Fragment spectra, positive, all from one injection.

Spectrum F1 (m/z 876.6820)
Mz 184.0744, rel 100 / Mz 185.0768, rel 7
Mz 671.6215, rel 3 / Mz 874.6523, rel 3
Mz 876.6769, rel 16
Lipid PC O-44:6 (C52H94NO7P, [M+H]+); chains and positions are not fixed. tR 8.8 min.
Peaks: 184.0744: C5H15NO4P+

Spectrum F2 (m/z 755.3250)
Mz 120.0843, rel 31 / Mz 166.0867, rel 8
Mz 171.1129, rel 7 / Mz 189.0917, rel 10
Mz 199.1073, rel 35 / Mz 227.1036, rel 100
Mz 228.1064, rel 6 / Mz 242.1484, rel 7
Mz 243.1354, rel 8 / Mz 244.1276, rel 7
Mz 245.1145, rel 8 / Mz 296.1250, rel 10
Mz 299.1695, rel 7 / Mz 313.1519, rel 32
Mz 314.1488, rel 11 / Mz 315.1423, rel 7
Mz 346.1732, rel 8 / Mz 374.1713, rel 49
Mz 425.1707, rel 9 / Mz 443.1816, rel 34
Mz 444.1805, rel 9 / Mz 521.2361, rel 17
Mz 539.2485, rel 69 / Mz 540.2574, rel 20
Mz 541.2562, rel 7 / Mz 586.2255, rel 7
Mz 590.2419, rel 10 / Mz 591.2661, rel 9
Ion C36H47N6O12+, likely [M+H]+ of C36H46N6O12; structure open. Likely class: Polypeptides. tR 3.9 min.
Peaks: 166.0867: C9H12NO2+; 171.1129: C8H15N2O2+; 189.0917: C12H13O2+; 199.1073: C7H13N5O2+•; 242.1484: C6H20N5O5+; 244.1276: C5H18N5O6+; 296.1250: C13H18N3O5+; 299.1695: C8H23N6O6+; 540.2574: C25H38N3O10+
Ranked candidates for C36H46N6O12 [M+H]+: NC(CO)C(=O)NC(CCC(=O)O)C(=O)N1CCCC1C(=O)NC(CCC(=O)O)C(=O)NC(Cc1ccccc1)C(=O)NC(Cc1ccccc1)C(=O)O (in silico), p=11%; none of these, p=89%

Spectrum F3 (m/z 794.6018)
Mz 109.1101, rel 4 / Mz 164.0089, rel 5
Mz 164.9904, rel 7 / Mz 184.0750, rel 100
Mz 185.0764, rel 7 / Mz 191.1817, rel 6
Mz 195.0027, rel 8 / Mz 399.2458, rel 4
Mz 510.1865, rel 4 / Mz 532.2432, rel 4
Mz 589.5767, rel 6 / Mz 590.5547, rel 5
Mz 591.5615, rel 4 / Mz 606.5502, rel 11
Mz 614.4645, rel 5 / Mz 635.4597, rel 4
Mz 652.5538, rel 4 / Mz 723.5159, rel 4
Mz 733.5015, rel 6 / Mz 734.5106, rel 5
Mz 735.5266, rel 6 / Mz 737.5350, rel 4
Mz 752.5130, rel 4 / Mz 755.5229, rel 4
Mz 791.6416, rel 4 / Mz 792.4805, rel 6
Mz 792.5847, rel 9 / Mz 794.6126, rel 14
The ion is C44H86NNaO7P+. Likely class: Glycerophospholipids. This ion alone may not settle the call. tR 11.4 min.
Peaks: 164.0089: C2H8NNaO4P+; 195.0027: C3H9NaO6P+; 589.5767: C43H73+; 590.5547: C38H72NO3+; 794.6126: C44H86NNaO7P+ precursor

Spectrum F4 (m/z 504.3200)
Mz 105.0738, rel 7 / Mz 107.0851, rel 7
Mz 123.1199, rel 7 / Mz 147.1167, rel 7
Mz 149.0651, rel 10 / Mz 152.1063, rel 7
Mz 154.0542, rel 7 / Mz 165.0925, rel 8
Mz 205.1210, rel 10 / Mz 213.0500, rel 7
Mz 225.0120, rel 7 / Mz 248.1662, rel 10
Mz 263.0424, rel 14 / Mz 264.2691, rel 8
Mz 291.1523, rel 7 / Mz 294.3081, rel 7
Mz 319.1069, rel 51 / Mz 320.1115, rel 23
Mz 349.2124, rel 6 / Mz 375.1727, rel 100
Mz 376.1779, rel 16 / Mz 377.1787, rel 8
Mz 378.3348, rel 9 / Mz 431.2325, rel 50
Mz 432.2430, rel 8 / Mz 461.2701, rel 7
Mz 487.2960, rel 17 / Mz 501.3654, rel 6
The ion is C31H42N3O3+. tR 8.2 min.
Peaks: 107.0851: C8H11+; 147.1167: C11H15+; 165.0925: C10H13O2+; 248.1662: C15H22NO2+; 264.2691: C18H34N+; 375.1727: C23H23N2O3+; 431.2325: C27H31N2O3+ (loss of C4H11N); 487.2960: C31H39N2O3+ (loss of NH3)

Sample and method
Species: Homo sapiens
MS platform: maXis
Material: sputum
Extract: ethyl acetate and methanol
Clinical group: cystic fibrosis
Method: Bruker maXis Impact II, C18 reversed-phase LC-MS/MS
Data set: Longitudinal CF Sputum Samples
